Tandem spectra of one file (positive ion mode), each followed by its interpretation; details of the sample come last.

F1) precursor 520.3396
520.3404 (629) C26H51NO7P+ precursor | 502.3284 (94) C26H49NO6P+ loss of H2O | 337.2744 (21) | 184.0732 (1000) C5H15NO4P+ | 105.1102 (22) | 104.1071 (526) C5H14NO+ | 86.0970 (90) C5H12N+
-> Lipid: LPC 18:2 (C26H50NO7P, [M+H]+). The chain is known only by its carbons and double bonds. Elutes at 138 s.

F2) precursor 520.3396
520.3394 (705) C26H51NO7P+ precursor | 502.3282 (83) C26H49NO6P+ loss of H2O | 258.1106 (40) | 185.0773 (42) | 184.0735 (1000) C5H15NO4P+ | 105.1099 (37) | 104.1070 (783) C5H14NO+ | 86.0959 (68) C5H12N+
-> LPC 18:2, C26H50NO7P, [M+H]+; lysophosphatidylcholine by its class-specific fragments. Double-bond position and branching are not determined. Elutes at 140 s.

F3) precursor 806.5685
806.5681 (1000) C46H81NO8P+ precursor | 185.0774 (34) | 184.0733 (976) C5H15NO4P+ | 86.0962 (21)
-> [M+H]+ of PC 38:6, C46H80NO8P. Elutes at 142 s.

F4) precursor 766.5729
766.5723 (969) C44H81NO7P+ precursor | 625.5200 (62) C41H69O4+ | 185.0764 (35) | 184.0740 (1000) C5H15NO4P+ | 172.1133 (25) | 104.1067 (20)
-> Level 3: PC O-36:5 | C44H80NO7P | [M+H]+. Only the total of carbons and double bonds is known. Elutes at 145 s.

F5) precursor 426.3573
426.3584 (1000) C25H48NO4+ precursor | 367.2856 (69) | 269.1742 (16) | 265.2533 (23) | 247.2418 (21) | 157.0485 (16) | 144.1012 (54) C7H14NO2+ | 85.0284 (622) C4H5O2+ | 60.0810 (126) C3H10N+ | 43.0542 (18)
-> The ion is C25H48NO4+. Elutes at 157 s.

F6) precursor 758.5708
758.5714 (897) C42H81NO8P+ precursor | 185.0764 (20) | 184.0738 (1000) C5H15NO4P+
-> C42H81NO8P+; most likely C42H80NO8P as [M+H]+. No structure assigned. Elutes at 159 s.

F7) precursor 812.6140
812.6141 (1000) C46H87NO8P+ precursor | 186.0777 (25) | 185.0770 (73) | 184.0731 (901) C5H15NO4P+ | 86.0961 (27)
-> [M+H]+ of PC 38:3, C46H86NO8P (rule-based lipid annotation). Only the total of carbons and double bonds is known. Elutes at 161 s.

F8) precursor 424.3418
424.3417 (1000) C25H46NO4+ precursor | 365.2662 (29) | 95.0854 (24) | 86.0314 (22) | 85.0285 (701) C4H5O2+ | 83.0859 (31) C6H11+ | 81.0704 (31) C6H9+ | 69.0697 (84) C5H9+ | 60.0809 (188) C3H10N+ | 55.0541 (45) C4H7+
-> The ion is C25H46NO4+. Elutes at 161 s.

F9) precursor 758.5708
758.5704 (897) C42H81NO8P+ precursor | 185.0765 (22) | 184.0736 (1000) C5H15NO4P+
-> C42H81NO8P+; most likely C42H80NO8P as [M+H]+. No structure assigned. Elutes at 162 s.

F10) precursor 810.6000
810.6014 (1000) C46H85NO8P+ precursor | 185.0757 (27) | 184.0733 (895) C5H15NO4P+
-> [M+H]+ of PC 38:4, C46H84NO8P. Elutes at 163 s.

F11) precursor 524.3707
524.3712 (767) C26H55NO7P+ precursor | 506.3600 (123) C26H53NO6P+ loss of H2O | 258.1108 (26) | 185.0764 (32) | 184.0731 (1000) C5H15NO4P+ | 125.0004 (21) | 105.1103 (30) | 104.1071 (775) C5H14NO+ | 86.0966 (80) C5H12N+ | 60.0809 (30)
-> LPC 18:0, C26H54NO7P, [M+H]+; lysophosphatidylcholine by its class-specific fragments. Elutes at 165 s.

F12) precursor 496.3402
496.3403 (596) C24H51NO7P+ precursor | 478.3296 (110) C24H49NO6P+ loss of H2O | 185.0769 (23) | 184.0736 (1000) C5H15NO4P+ | 124.9996 (22) | 105.1109 (22) | 104.1071 (682) C5H14NO+ | 86.0966 (60) C5H12N+
-> lysophosphatidylcholine; LPC 16:0; C24H50NO7P; [M+H]+. Elutes at 168 s.

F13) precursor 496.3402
496.3404 (625) C24H51NO7P+ precursor | 478.3297 (127) C24H49NO6P+ loss of H2O | 185.0771 (31) | 184.0737 (1000) C5H15NO4P+ | 124.9998 (20) | 104.1072 (742) C5H14NO+ | 86.0965 (58) C5H12N+
-> Level 3: LPC 16:0 | C24H50NO7P | [M+H]+. Elutes at 170 s.

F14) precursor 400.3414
400.3427 (722) C23H46NO4+ precursor | 342.2711 (24) | 341.2697 (75) C20H37O4+ loss of C3H9N | 257.2453 (20) | 239.2371 (134) C16H31O+ | 144.1014 (40) | 109.1020 (26) | 86.0307 (22) | 85.0284 (1000) C4H5O2+ | 60.0813 (118) C3H10N+
-> The ion is C23H46NO4+. Class: Fatty Acyls. Elutes at 171 s.

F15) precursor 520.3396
520.3401 (589) C26H51NO7P+ precursor | 503.3358 (28) | 502.3292 (103) C26H49NO6P+ loss of H2O | 185.0771 (32) | 184.0732 (1000) C5H15NO4P+ | 105.1095 (27) | 104.1070 (649) C5H14NO+ | 86.0961 (52) C5H12N+
-> lysophosphatidylcholine; LPC 18:2; C26H50NO7P; [M+H]+. The chain is known only by its carbons and double bonds. Elutes at 173 s.

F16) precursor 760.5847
760.5843 (944) C42H83NO8P+ precursor | 186.0775 (24) | 185.0763 (67) | 184.0736 (1000) C5H15NO4P+
-> C42H83NO8P+; most likely C42H82NO8P as [M+H]+. No structure assigned. Class: Glycerophospholipids. Elutes at 174 s.

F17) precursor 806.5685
806.5691 (1000) C46H81NO8P+ precursor | 185.0759 (21) | 184.0732 (910) C5H15NO4P+ | 86.0962 (23)
-> [M+H]+ of PC 38:6, C46H80NO8P. Elutes at 176 s.

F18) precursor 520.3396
520.3395 (630) C26H51NO7P+ precursor | 502.3275 (93) C26H49NO6P+ loss of H2O | 258.1113 (21) | 185.0777 (29) | 184.0734 (1000) C5H15NO4P+ | 104.1070 (691) C5H14NO+ | 86.0965 (67) C5H12N+
-> Level 3: LPC 18:2 | C26H50NO7P | [M+H]+. Elutes at 177 s.

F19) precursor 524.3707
524.3704 (822) C26H55NO7P+ precursor | 507.3581 (31) | 506.3595 (126) C26H53NO6P+ loss of H2O | 258.1097 (38) | 185.0757 (30) | 184.0732 (1000) C5H15NO4P+ | 124.9987 (26) | 105.1116 (24) | 104.1070 (714) C5H14NO+ | 86.0961 (75) C5H12N+
-> Lipid: LPC 18:0 (C26H54NO7P, [M+H]+). Elutes at 178 s.

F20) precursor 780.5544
780.5538 (633) C44H79NO8P+ precursor | 185.0776 (25) | 184.0726 (1000) C5H15NO4P+ | 86.0969 (22)
-> C44H79NO8P+; most likely C44H78NO8P as [M+H]+. No structure assigned. Elutes at 186 s.

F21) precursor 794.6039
794.6046 (845) C46H85NO7P+ precursor | 185.0769 (26) | 184.0730 (1000) C5H15NO4P+
-> C46H85NO7P+; most likely C46H84NO7P as [M+H]+. No structure assigned. Elutes at 189 s.

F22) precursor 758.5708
758.5699 (908) C42H81NO8P+ precursor | 184.0732 (1000) C5H15NO4P+
-> C42H81NO8P+; most likely C42H80NO8P as [M+H]+. No structure assigned. Class: Glycerophospholipids. Elutes at 193 s.

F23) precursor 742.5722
742.5737 (565) C42H81NO7P+ precursor | 601.5182 (20) | 184.0733 (1000) C5H15NO4P+
-> [M+H]+ of PC O-34:3, C42H80NO7P (rule-based lipid annotation). Only the total of carbons and double bonds is known. Elutes at 194 s.

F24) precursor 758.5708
758.5717 (916) C42H81NO8P+ precursor | 185.0765 (21) | 184.0734 (1000) C5H15NO4P+
-> C42H81NO8P+; most likely C42H80NO8P as [M+H]+. No structure assigned. Elutes at 196 s.

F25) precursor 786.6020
786.6016 (1000) C44H85NO8P+ precursor | 185.0765 (23) | 184.0732 (886) C5H15NO4P+
-> The ion is C44H85NO8P+. Class: Glycerophospholipids. Elutes at 199 s.

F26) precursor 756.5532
756.5552 (690) C42H79NO8P+ precursor | 184.0736 (1000) C5H15NO4P+
-> C42H79NO8P+; most likely C42H78NO8P as [M+H]+. No structure assigned. Elutes at 200 s.

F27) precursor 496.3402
496.3396 (616) C24H51NO7P+ precursor | 479.3295 (23) | 478.3284 (110) C24H49NO6P+ loss of H2O | 258.1087 (38) | 185.0753 (22) | 184.0733 (1000) C5H15NO4P+ | 105.1102 (20) | 104.1071 (701) C5H14NO+ | 86.0964 (60) C5H12N+
-> LPC 16:0, C24H50NO7P, [M+H]+; lysophosphatidylcholine by its class-specific fragments. The spectrum gives chain length, not branching or attachment site. Elutes at 201 s.

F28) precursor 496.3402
496.3403 (600) C24H51NO7P+ precursor | 478.3292 (140) C24H49NO6P+ loss of H2O | 185.0764 (22) | 184.0735 (1000) C5H15NO4P+ | 105.1104 (21) | 104.1071 (777) C5H14NO+ | 86.0966 (77) C5H12N+ | 60.0809 (23)
-> Level 3: LPC 16:0 | C24H50NO7P | [M+H]+. Elutes at 203 s.

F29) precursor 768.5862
768.5863 (573) C44H83NO7P+ precursor | 627.5281 (39) | 184.0730 (1000) C5H15NO4P+ | 86.0963 (35)
-> [M+H]+ of PC O-36:4, C44H82NO7P (rule-based lipid annotation). Elutes at 206 s.

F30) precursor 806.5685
806.5681 (829) C46H81NO8P+ precursor | 184.0733 (1000) C5H15NO4P+
-> C46H81NO8P+; most likely C46H80NO8P as [M+H]+. No structure assigned. Class: Glycerophospholipids. Elutes at 207 s.

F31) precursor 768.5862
768.5808 (572) C44H83NO7P+ precursor | 628.5366 (31) | 627.5310 (103) C41H71O4+ | 185.0774 (24) | 184.0733 (1000) C5H15NO4P+ | 106.0837 (23)
-> [M+H]+ of PC O-36:4, C44H82NO7P (rule-based lipid annotation). Only the total of carbons and double bonds is known. Elutes at 209 s.

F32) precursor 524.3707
524.3703 (876) C26H55NO7P+ precursor | 507.3615 (29) | 506.3564 (106) | 447.2867 (30) | 258.1085 (25) | 185.0766 (52) | 184.0730 (1000) C5H15NO4P+ | 104.1070 (846) C5H14NO+ | 86.0960 (84) C5H12N+ | 60.0811 (43) C3H10N+
-> Lipid: LPC 18:0 (C26H54NO7P, [M+H]+). Elutes at 211 s.

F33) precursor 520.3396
520.3375 (902) C26H51NO7P+ precursor | 503.3206 (39) | 502.3282 (163) C26H49NO6P+ loss of H2O | 258.1094 (21) | 185.0761 (33) | 184.0734 (1000) C5H15NO4P+ | 104.1067 (848) C5H14NO+ | 86.0973 (92) | 60.0807 (48) C3H10N+
-> Level 3: LPC 18:2 | C26H50NO7P | [M+H]+. Double-bond position and branching are not determined. Elutes at 212 s.

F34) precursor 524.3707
524.3701 (862) C26H55NO7P+ precursor | 506.3590 (94) C26H53NO6P+ loss of H2O | 184.0726 (1000) C5H15NO4P+ | 105.1100 (37) | 104.1070 (748) C5H14NO+ | 86.0954 (34) | 60.0812 (30) | 45.0326 (25)
-> Lipid: LPC 18:0 (C26H54NO7P, [M+H]+). Branching and the place of the chain on the backbone are not determined. Elutes at 213 s.

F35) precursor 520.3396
520.3392 (642) C26H51NO7P+ precursor | 503.3319 (30) | 502.3325 (135) | 184.0734 (1000) C5H15NO4P+ | 104.1070 (812) C5H14NO+ | 86.0959 (65) C5H12N+ | 60.0799 (31) | 59.0730 (22)
-> lysophosphatidylcholine; LPC 18:2; C26H50NO7P; [M+H]+. The chain is known only by its carbons and double bonds. Elutes at 214 s.

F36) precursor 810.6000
810.5991 (968) C46H85NO8P+ precursor | 185.0756 (29) | 184.0733 (1000) C5H15NO4P+ | 86.0965 (22)
-> [M+H]+ of PC 38:4, C46H84NO8P. Elutes at 219 s.

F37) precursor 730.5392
730.5374 (436) C40H77NO8P+ precursor | 185.0765 (34) | 184.0730 (1000) C5H15NO4P+
-> C40H77NO8P+; most likely C40H76NO8P as [M+H]+. No structure assigned. Elutes at 227 s.

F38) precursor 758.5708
758.5703 (899) C42H81NO8P+ precursor | 184.0736 (1000) C5H15NO4P+
-> C42H81NO8P+; most likely C42H80NO8P as [M+H]+. No structure assigned. Elutes at 228 s.

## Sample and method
Source: Homo sapiens
Mass spectrometer: 6545 Q-TOF LC/MS
Study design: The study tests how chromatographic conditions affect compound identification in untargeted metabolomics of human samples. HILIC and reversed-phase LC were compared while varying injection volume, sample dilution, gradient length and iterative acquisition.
Sample: dose: 10 uL injection
Study: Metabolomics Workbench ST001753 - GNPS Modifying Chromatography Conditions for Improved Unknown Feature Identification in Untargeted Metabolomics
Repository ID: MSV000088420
